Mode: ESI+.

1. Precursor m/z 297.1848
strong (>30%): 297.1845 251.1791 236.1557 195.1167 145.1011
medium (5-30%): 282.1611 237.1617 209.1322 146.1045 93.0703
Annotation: Ion formula C20H25O2+; adduct and structure open. Likely class: Prenol lipids. (p = 1.00). Observed at 419 s.
Fragment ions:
- 297.1845 C20H25O2+ precursor
- 282.1611 C19H22O2+•
- 251.1791 C19H23+ loss of CH2O2
- 236.1557 C18H20+•
- 209.1322 C16H17+ loss of C4H8O2
- 195.1167 C15H15+
- 93.0703 C7H9+

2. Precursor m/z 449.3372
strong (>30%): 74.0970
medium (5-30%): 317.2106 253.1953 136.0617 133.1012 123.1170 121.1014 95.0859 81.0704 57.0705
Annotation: Ion formula C26H45N2O4+; adduct and structure open. This ion alone may not settle the call. (p = 0.93). Observed at 420 s.
Fragment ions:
- 317.2106 C20H29O3+
- 95.0859 C7H11+
- 81.0704 C6H9+
- 74.0970 C4H12N+
- 57.0705 C4H9+

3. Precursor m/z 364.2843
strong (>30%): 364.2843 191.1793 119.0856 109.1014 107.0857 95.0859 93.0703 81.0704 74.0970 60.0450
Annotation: Ion formula C22H38NO3+; adduct and structure open. (p = 1.00). Observed at 421 s.
Fragment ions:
- 364.2843 C22H38NO3+ precursor
- 191.1793 C14H23+
- 119.0856 C9H11+
- 109.1014 C8H13+
- 107.0857 C8H11+
- 95.0859 C7H11+
- 93.0703 C7H9+
- 81.0704 C6H9+

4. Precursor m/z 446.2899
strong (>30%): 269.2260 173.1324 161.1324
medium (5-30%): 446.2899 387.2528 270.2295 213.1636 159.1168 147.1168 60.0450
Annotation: Ion formula C26H40NO5+; adduct and structure open. (p = 0.98). Observed at 422 s.
Fragment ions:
- 446.2899 C26H40NO5+ precursor
- 387.2528 C24H35O4+ loss of C2H5NO
- 269.2260 C20H29+
- 213.1636 C16H21+
- 161.1324 C12H17+
- 60.0450 C2H6NO+

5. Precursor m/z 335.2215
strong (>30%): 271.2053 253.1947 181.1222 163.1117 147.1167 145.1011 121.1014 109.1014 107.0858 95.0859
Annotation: C20H31O4+; most likely C20H30O4 as [M+H]+. No structure assigned. (p = 0.95). Observed at 422 s.
Structure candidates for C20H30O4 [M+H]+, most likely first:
- 0.13 C=CC1(C)CC(O)C2(CCC3C(C)(C(=O)O)CCCC3(C)C2=O)C1
- 0.06 CC1(C(=O)O)CCCC2(C)C3CCC4CC3(CCC12)CC4C(=O)O
- 0.05 CC(C)C1=CC23CCC4C(C)(C(=O)O)CCCC4(C)C2CC1OO3
- 0.04 CC1C(=O)C23CCC4C(C)(C(=O)O)CCCC4(C)C2(O)CCC1C3
- 0.03 Agathic acid, C=C1CCC2C(C)(C(=O)O)CCCC2(C)C1CCC(C)=CC(=O)O
- 0.69 something else
Fragment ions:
- 271.2053 C19H27O+ loss of CH2O2 + H2O
- 253.1947 C19H25+ loss of CH6O4
- 181.1222 C11H17O2+
- 163.1117 C11H15O+
- 109.1014 C8H13+
- 107.0858 C8H11+
- 95.0859 C7H11+

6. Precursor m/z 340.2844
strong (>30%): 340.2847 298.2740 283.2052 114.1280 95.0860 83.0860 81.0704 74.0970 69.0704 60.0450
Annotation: Ion formula C20H38NO3+; adduct and structure open. (p = 0.98). Observed at 422 s.
Fragment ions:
- 340.2847 C20H38NO3+ precursor
- 298.2740 C18H36NO2+ loss of C2H2O
- 114.1280 C7H16N+
- 95.0860 C7H11+
- 83.0860 C6H11+
- 81.0704 C6H9+
- 74.0970 C4H12N+
- 69.0704 C5H9+
- 60.0450 C2H6NO+

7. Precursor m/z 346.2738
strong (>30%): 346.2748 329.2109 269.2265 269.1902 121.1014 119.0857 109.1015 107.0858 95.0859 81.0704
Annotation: Ion formula C22H36NO2+; adduct and structure open. (p = 1.00). Observed at 424 s.
Fragment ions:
- 346.2748 C22H36NO2+ precursor
- 269.2265 C20H29+ loss of C2H7NO2
- 269.1902 C19H25O+ loss of C3H11NO
- 119.0857 C9H11+
- 109.1015 C8H13+
- 107.0858 C8H11+
- 95.0859 C7H11+
- 81.0704 C6H9+

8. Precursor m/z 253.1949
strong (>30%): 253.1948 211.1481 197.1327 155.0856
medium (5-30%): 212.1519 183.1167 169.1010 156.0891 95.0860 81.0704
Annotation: Ion formula C19H25+; adduct and structure open. (p = 1.00). Observed at 425 s.
Fragment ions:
- 253.1948 C19H25+ precursor
- 211.1481 C16H19+ loss of C3H6
- 197.1327 C15H17+ loss of C4H8
- 183.1167 C14H15+ loss of C5H10
- 169.1010 C13H13+ loss of C6H12
- 155.0856 C12H11+ loss of C7H14
- 95.0860 C7H11+
- 81.0704 C6H9+

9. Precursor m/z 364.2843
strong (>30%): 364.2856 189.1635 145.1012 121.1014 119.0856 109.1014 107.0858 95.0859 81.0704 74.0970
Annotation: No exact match. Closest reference: FA 20:4 amide of alanine ([M+H]+ 376.2846), shifted by -12.0000 (-C). So [M+H]+ of C22H37NO3. The link is tentative. Observed at 427 s.
Fragment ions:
- 364.2856 C22H38NO3+ precursor
- 189.1635 C14H21+
- 119.0856 C9H11+
- 109.1014 C8H13+
- 107.0858 C8H11+
- 95.0859 C7H11+
- 81.0704 C6H9+

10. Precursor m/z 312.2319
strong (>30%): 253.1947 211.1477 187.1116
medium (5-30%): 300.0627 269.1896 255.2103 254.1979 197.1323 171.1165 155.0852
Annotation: Ion formula C21H30NO+; adduct and structure open. (p = 0.94). Observed at 427 s.
Fragment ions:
- 269.1896 C19H25O+ loss of C2H5N
- 255.2103 C19H27+ loss of C2H3NO
- 253.1947 C19H25+ loss of C2H5NO
- 211.1477 C16H19+
- 197.1323 C15H17+
- 187.1116 C13H15O+
- 155.0852 C12H11+

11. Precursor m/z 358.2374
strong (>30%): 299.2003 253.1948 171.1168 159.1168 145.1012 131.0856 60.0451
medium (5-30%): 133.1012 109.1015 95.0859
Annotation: C22H32NO3+; most likely C22H31NO3 as [M+H]+. No structure assigned. (p = 0.81). Observed at 428 s.
Fragment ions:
- 299.2003 C20H27O2+ loss of C2H5NO
- 253.1948 C19H25+
- 109.1015 C8H13+
- 95.0859 C7H11+
- 60.0451 C2H6NO+

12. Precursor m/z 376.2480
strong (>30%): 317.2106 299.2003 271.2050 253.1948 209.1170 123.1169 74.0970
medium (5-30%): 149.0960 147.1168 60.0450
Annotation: Ion formula C22H34NO4+; adduct and structure open. Likely class: Prenol lipids. (p = 0.99). Observed at 429 s.
Fragment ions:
- 317.2106 C20H29O3+ loss of C2H5NO
- 299.2003 C20H27O2+ loss of C2H7NO2
- 253.1948 C19H25+
- 209.1170 C12H17O3+
- 149.0960 C10H13O+
- 74.0970 C4H12N+
- 60.0450 C2H6NO+

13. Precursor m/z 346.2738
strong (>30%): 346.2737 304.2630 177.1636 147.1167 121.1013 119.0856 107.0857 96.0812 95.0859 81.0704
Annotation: C22H36NO2+; most likely C22H35NO2 as [M+H]+. No structure assigned. (p = 0.83). Observed at 429 s.
Fragment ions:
- 346.2737 C22H36NO2+ precursor
- 304.2630 C20H34NO+ loss of C2H2O
- 177.1636 C13H21+
- 119.0856 C9H11+
- 107.0857 C8H11+
- 96.0812 C6H10N+
- 95.0859 C7H11+
- 81.0704 C6H9+

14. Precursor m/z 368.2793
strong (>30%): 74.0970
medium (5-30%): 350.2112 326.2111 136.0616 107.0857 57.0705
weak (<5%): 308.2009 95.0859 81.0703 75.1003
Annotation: Ion formula C21H38NO4+; adduct and structure open. (p = 1.00). Observed at 432 s.
Fragment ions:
- 107.0857 C8H11+
- 95.0859 C7H11+
- 81.0703 C6H9+
- 57.0705 C4H9+

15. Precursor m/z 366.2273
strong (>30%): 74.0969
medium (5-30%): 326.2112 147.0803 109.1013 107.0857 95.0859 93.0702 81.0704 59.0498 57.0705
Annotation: Ion formula C20H32NO5+; adduct and structure open. (p = 1.00). Observed at 432 s.
Fragment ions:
- 147.0803 C10H11O+
- 109.1013 C8H13+
- 107.0857 C8H11+
- 95.0859 C7H11+
- 93.0702 C7H9+
- 81.0704 C6H9+
- 59.0498 C3H7O+
- 57.0705 C4H9+

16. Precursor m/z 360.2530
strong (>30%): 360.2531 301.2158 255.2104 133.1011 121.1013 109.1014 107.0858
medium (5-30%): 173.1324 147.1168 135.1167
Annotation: C22H34NO3+; most likely C22H33NO3 as [M+H]+. No structure assigned. Likely class: Prenol lipids. (p = 0.83). Observed at 433 s.
Fragment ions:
- 360.2531 C22H34NO3+ precursor
- 301.2158 C20H29O2+ loss of C2H5NO
- 255.2104 C19H27+
- 109.1014 C8H13+
- 107.0858 C8H11+

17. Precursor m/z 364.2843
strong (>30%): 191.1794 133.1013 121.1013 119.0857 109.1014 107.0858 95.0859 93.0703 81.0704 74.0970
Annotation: Ion formula C22H38NO3+; adduct and structure open. (p = 1.00). Observed at 433 s.
Fragment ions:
- 191.1794 C14H23+
- 119.0857 C9H11+
- 109.1014 C8H13+
- 107.0858 C8H11+
- 95.0859 C7H11+
- 93.0703 C7H9+
- 81.0704 C6H9+
- 74.0970 C4H12N+

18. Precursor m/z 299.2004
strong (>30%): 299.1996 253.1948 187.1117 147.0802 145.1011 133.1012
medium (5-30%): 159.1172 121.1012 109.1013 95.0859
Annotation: Ion formula C20H27O2+; adduct and structure open. (p = 1.00). Observed at 434 s.
Structure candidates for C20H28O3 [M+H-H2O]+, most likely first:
- 0.16 CC(C)(O)c1ccc2c(c1)CCC1C(C)(C(=O)O)CCCC21C
- 0.05 CC(C)c1ccc2c(c1)C(O)CC1C(C)(C(=O)O)CCCC21C
- 0.79 something else
Fragment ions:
- 299.1996 C20H27O2+ precursor
- 253.1948 C19H25+ loss of CH2O2
- 187.1117 C13H15O+
- 147.0802 C10H11O+
- 109.1013 C8H13+
- 95.0859 C7H11+

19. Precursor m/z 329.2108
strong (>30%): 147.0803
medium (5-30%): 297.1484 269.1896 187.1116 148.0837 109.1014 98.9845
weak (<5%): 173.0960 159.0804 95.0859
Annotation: C21H29O3+; most likely C21H28O3 as [M+H]+. No structure assigned. Likely class: Prenol lipids. (p = 0.92). Observed at 434 s.
Fragment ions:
- 269.1896 C19H25O+ loss of C2H4O2
- 187.1116 C13H15O+
- 173.0960 C12H13O+
- 159.0804 C11H11O+
- 147.0803 C10H11O+
- 109.1014 C8H13+
- 95.0859 C7H11+

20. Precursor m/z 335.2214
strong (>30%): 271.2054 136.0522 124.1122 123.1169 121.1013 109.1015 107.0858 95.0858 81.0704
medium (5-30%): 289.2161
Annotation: Ion formula C20H31O4+; adduct and structure open. (p = 1.00). Observed at 434 s.
Fragment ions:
- 289.2161 C19H29O2+ loss of CH2O2
- 271.2054 C19H27O+ loss of CH2O2 + H2O
- 109.1015 C8H13+
- 107.0858 C8H11+
- 95.0858 C7H11+
- 81.0704 C6H9+

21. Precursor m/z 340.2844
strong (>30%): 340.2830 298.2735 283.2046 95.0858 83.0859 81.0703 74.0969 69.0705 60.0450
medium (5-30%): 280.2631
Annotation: Ion formula C20H38NO3+; adduct and structure open. (p = 1.00). Observed at 434 s.
Fragment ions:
- 340.2830 C20H38NO3+ precursor
- 298.2735 C18H36NO2+ loss of C2H2O
- 280.2631 C18H34NO+ loss of C2H4O2
- 95.0858 C7H11+
- 83.0859 C6H11+
- 81.0703 C6H9+
- 74.0969 C4H12N+
- 69.0705 C5H9+
- 60.0450 C2H6NO+

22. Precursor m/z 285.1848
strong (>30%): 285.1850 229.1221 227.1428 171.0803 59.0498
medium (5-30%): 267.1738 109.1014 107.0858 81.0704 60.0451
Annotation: Ion formula C19H25O2+; adduct and structure open. (p = 1.00). Observed at 435 s.
Fragment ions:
- 285.1850 C19H25O2+ precursor
- 267.1738 C19H23O+ loss of H2O
- 229.1221 C15H17O2+ loss of C4H8
- 227.1428 C16H19O+ loss of C3H6O
- 171.0803 C12H11O+
- 109.1014 C8H13+
- 107.0858 C8H11+
- 81.0704 C6H9+
- 59.0498 C3H7O+

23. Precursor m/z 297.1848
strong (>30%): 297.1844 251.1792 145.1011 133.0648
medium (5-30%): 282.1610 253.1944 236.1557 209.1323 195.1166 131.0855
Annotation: Ion formula C20H25O2+; adduct and structure open. Likely class: Prenol lipids. (p = 1.00). Observed at 435 s.
Fragment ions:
- 297.1844 C20H25O2+ precursor
- 282.1610 C19H22O2+•
- 253.1944 C19H25+ loss of CO2
- 251.1792 C19H23+ loss of CH2O2
- 236.1557 C18H20+•
- 209.1323 C16H17+ loss of C4H8O2
- 195.1166 C15H15+
- 133.0648 C9H9O+

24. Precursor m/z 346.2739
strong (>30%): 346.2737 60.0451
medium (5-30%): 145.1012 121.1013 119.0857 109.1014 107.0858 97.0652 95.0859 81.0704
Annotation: Ion formula C22H36NO2+; adduct and structure open. Likely class: Prenol lipids. (p = 0.99). Observed at 435 s.
Fragment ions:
- 346.2737 C22H36NO2+ precursor
- 119.0857 C9H11+
- 109.1014 C8H13+
- 107.0858 C8H11+
- 97.0652 C6H9O+
- 95.0859 C7H11+
- 81.0704 C6H9+
- 60.0451 C2H6NO+

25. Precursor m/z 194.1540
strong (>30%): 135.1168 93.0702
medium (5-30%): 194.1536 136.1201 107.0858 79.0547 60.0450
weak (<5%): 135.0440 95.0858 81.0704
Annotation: Ion formula C12H20NO+; adduct and structure open. (p = 0.99). Observed at 435 s.
Fragment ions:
- 194.1536 C12H20NO+ precursor
- 107.0858 C8H11+ loss of C4H9NO
- 93.0702 C7H9+
- 79.0547 C6H7+
- 60.0450 C2H6NO+

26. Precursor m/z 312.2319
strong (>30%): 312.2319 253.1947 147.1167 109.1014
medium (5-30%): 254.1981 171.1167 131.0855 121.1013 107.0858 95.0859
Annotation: Ion formula C21H30NO+; adduct and structure open. (p = 0.94). Observed at 438 s.
Fragment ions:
- 312.2319 C21H30NO+ precursor
- 253.1947 C19H25+ loss of C2H5NO
- 109.1014 C8H13+
- 107.0858 C8H11+
- 95.0859 C7H11+

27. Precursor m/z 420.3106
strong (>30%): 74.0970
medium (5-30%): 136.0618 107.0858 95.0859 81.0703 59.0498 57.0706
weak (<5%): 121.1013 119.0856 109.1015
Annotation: Ion formula C25H42NO4+; adduct and structure open. (p = 0.99). Observed at 438 s.
Fragment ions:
- 119.0856 C9H11+
- 109.1015 C8H13+
- 107.0858 C8H11+
- 95.0859 C7H11+
- 81.0703 C6H9+
- 59.0498 C3H7O+
- 57.0706 C4H9+

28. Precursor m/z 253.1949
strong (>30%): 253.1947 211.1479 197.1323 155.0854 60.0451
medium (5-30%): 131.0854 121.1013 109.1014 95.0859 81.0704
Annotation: Ion formula C19H25+; adduct and structure open. (p = 1.00). Observed at 439 s.
Fragment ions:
- 253.1947 C19H25+ precursor
- 211.1479 C16H19+ loss of C3H6
- 197.1323 C15H17+ loss of C4H8
- 155.0854 C12H11+ loss of C7H14
- 109.1014 C8H13+
- 95.0859 C7H11+
- 81.0704 C6H9+

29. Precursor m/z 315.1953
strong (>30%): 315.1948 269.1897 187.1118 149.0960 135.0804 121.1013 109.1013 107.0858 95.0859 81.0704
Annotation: Ion formula C20H27O3+; adduct and structure open. (p = 1.00). Observed at 439 s.
Fragment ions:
- 315.1948 C20H27O3+ precursor
- 269.1897 C19H25O+ loss of CH2O2
- 187.1118 C13H15O+
- 149.0960 C10H13O+
- 135.0804 C9H11O+
- 109.1013 C8H13+
- 107.0858 C8H11+
- 95.0859 C7H11+
- 81.0704 C6H9+

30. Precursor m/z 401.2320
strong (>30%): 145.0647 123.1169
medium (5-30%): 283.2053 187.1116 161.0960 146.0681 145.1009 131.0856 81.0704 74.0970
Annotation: Ion formula C24H33O5+; adduct and structure open. (p = 1.00). Observed at 439 s.
Fragment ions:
- 283.2053 C20H27O+
- 187.1116 C13H15O+
- 161.0960 C11H13O+
- 145.0647 C10H9O+
- 81.0704 C6H9+

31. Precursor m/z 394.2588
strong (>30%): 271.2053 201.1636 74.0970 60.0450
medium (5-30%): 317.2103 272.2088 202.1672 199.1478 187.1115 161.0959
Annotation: Ion formula C22H36NO5+; adduct and structure open. (p = 0.99). Observed at 440 s.
Fragment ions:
- 271.2053 C19H27O+
- 201.1636 C15H21+
- 199.1478 C15H19+
- 187.1115 C13H15O+
- 161.0959 C11H13O+

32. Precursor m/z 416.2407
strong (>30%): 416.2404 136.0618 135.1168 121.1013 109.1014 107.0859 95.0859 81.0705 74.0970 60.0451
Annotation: Ion formula C22H35NNaO5+; adduct and structure open. This ion alone may not settle the call. (p = 0.97). Observed at 440 s.
Fragment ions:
- 416.2404 C22H35NNaO5+ precursor
- 109.1014 C8H13+
- 107.0859 C8H11+
- 95.0859 C7H11+
- 81.0705 C6H9+
- 74.0970 C4H12N+
- 60.0451 C2H6NO+

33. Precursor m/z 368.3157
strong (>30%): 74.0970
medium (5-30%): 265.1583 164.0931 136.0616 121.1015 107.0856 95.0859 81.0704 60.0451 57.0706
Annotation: Ion formula C22H42NO3+; adduct and structure open. (p = 0.98). Observed at 442 s.
Fragment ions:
- 107.0856 C8H11+
- 95.0859 C7H11+
- 81.0704 C6H9+
- 74.0970 C4H12N+
- 60.0451 C2H6NO+
- 57.0706 C4H9+

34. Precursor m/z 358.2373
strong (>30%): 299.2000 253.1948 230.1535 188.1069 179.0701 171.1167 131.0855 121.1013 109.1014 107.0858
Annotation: C22H32NO3+; most likely C22H31NO3 as [M+H]+. No structure assigned. (p = 0.94). Observed at 442 s.
Structure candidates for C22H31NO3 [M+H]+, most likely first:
- 0.10 CC(=O)Nc1cc2c(cc1C(C)C)CCC1C(C)(C(=O)O)CCCC21C
- 0.07 CC(=NO)c1cc2c(cc1C(C)C)CCC1C(C)(C(=O)O)CCCC21C
- 0.83 something else
Fragment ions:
- 299.2000 C20H27O2+ loss of C2H5NO
- 253.1948 C19H25+
- 230.1535 C15H20NO+
- 188.1069 C12H14NO+
- 179.0701 C10H11O3+
- 109.1014 C8H13+
- 107.0858 C8H11+

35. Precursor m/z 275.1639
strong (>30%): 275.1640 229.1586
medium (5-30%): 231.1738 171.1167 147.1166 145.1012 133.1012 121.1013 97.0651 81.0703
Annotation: Ion formula C17H23O3+; adduct and structure open. (p = 1.00). Observed at 443 s.
Fragment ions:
- 275.1640 C17H23O3+ precursor
- 231.1738 C16H23O+ loss of CO2
- 229.1586 C16H21O+ loss of CH2O2
- 97.0651 C6H9O+
- 81.0703 C6H9+

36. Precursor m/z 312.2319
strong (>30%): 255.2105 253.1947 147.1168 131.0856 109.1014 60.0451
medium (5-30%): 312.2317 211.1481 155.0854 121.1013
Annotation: Ion formula C21H30NO+; adduct and structure open. (p = 0.94). Observed at 443 s.
Fragment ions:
- 312.2317 C21H30NO+ precursor
- 255.2105 C19H27+ loss of C2H3NO
- 253.1947 C19H25+ loss of C2H5NO
- 211.1481 C16H19+
- 155.0854 C12H11+
- 109.1014 C8H13+
- 60.0451 C2H6NO+

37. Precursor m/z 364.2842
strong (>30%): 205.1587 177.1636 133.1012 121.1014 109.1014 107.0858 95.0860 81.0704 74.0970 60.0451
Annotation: Ion formula C22H38NO3+; adduct and structure open. (p = 1.00). Observed at 444 s.
Fragment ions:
- 205.1587 C14H21O+
- 177.1636 C13H21+
- 109.1014 C8H13+
- 107.0858 C8H11+
- 95.0860 C7H11+
- 81.0704 C6H9+
- 74.0970 C4H12N+
- 60.0451 C2H6NO+

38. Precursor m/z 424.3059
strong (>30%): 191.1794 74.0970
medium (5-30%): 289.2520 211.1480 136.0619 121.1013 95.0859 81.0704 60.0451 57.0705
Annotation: Ion formula C24H42NO5+; adduct and structure open. (p = 0.99). Observed at 445 s.
Fragment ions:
- 289.2520 C20H33O+
- 211.1480 C16H19+
- 191.1794 C14H23+
- 95.0859 C7H11+
- 81.0704 C6H9+
- 57.0705 C4H9+

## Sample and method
Source given for the study: environmental samples
Mass spectrometer: Q Exactive HF
Preparation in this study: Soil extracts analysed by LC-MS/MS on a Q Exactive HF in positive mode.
Setting: forest
Method: positive mode LC-MS/MS, Q Exactive HF
Material: forest soil
Title: Tuebingen Forest Soil Meta-Metabolome
